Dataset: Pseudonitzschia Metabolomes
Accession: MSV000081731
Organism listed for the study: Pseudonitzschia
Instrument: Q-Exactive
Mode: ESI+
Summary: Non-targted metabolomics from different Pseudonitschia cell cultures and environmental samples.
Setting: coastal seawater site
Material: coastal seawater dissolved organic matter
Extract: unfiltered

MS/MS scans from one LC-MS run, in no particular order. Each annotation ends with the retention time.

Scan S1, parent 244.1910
81.0702, 7 = C6H9+
83.0858, 7 = C6H11+
95.0857, 6 = C7H11+
107.0857, 6 = C8H11+
121.1013, 5 = C9H13+
163.1485, 14 = C12H19+ (loss of CH7NO3)
180.1750, 26 = C12H22N+ (loss of CH2O2 + H2O)
181.1590, 6 = C12H21O+ (loss of CH5NO2)
198.1857, 5 = C12H24NO+ (loss of CH2O2)
226.1807, 100 = C13H24NO2+ (loss of H2O)
Level 2: N-Undecanoylglycine | C13H25NO3 | [M+H]+ | CCCCCCCCCCC(=O)NCC(=O)O Branching and double-bond position are not determined by this spectrum. RT 442 s.

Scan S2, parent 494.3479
91.0543, 6 = C7H7+
93.0701, 6 = C7H9+
95.0856, 6 = C7H11+
100.1123, 7 = C6H14N+
107.0857, 6 = C8H11+
184.0741, 6
236.1497, 13 = C10H22NO5+
440.1245, 7
476.0992, 12
494.3485, 100 = precursor
[M+H]+ of LDGTS 18:4, C28H47NO6 (rule-based lipid annotation). RT 581 s.

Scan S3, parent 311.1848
111.0440, 4 = C6H7O2+
153.0547, 10
181.0495, 5
181.1223, 3 = C11H17O2+
191.1067, 5 = C12H15O2+
209.1173, 100 = C13H16NNa+•
237.1122, 74 = C14H16NNaO+•
255.1226, 14 = C14H18NNaO2+•
293.1743, 6
311.1850, 4 = precursor
[M+Na]+, C18H26NO2, CC(C)[N+](C)(C)CC(O)COc1cccc2ccccc12, pranolium [level 2]. RT 555 s.

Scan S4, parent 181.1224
93.0701, 19 = C7H9+ (loss of C4H8O2)
107.0857, 27 = C8H11+ (loss of C3H6O2)
111.0442, 59 = C6H7O2+ (loss of C5H10)
121.1013, 100 = C9H13+ (loss of C2H4O2)
125.0598, 38 = C7H9O2+ (loss of C4H8)
135.0806, 18
135.1169, 38 = C10H15+ (loss of CH2O2)
145.1014, 19 = C11H13+ (loss of 2 H2O)
163.1120, 46 = C11H15O+ (loss of H2O)
181.1225, 99 = precursor
[M+H]+ of C11H16O2. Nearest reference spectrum Dihydroactinidiolide, CC1(C)CCCC2(C)OC(=O)C=C12; the fit is partial, so an isomer is as likely. RT 488 s.

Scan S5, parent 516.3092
86.0967, 20 = C5H12N+
104.1072, 78 = C5H14NO+
125.0001, 8 = C2H6O4P+
184.0737, 100 = C5H15NO4P+
498.3000, 7 = C26H45NO6P+ (loss of H2O)
516.3120, 14 = precursor
LPC 18:4, C26H46NO7P, [M+H]+; lysophosphatidylcholine by its class-specific fragments. Double-bond position and branching are not determined. RT 572 s.

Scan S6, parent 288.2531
83.0494, 5
88.0759, 100 = C4H10NO+
106.0863, 36 = C4H12NO2+
149.0600, 6
150.0634, 6
227.2010, 58 = C14H27O2+ (loss of C2H7NO)
288.2538, 38 = precursor
Level 2: Lauryl diethanolamide | C16H33NO3 | [M+H]+ | CCCCCCCCCCCC(=O)N(CCO)CCO The spectrum does not place double bonds or branches. RT 550 s.

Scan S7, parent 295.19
85.0285, 73 = C4H5O2+
101.0234, 34 = C4H5O3+
139.1118, 23 = C9H15O+
165.0548, 12 = C9H9O3+
175.1119, 34 = C12H15O+
193.1225, 30 = C12H17O2+
203.1068, 14
221.1175, 100 = C13H17O3+ (loss of C4H10O)
239.1280, 22 = C13H19O4+ (loss of C4H8)
295.1902, 22 = precursor
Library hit: 6-Gingerol; C17H26O4; [M+H]+; CCCCCC(O)CC(=O)CCc1ccc(O)c(OC)c1. RT 577 s.
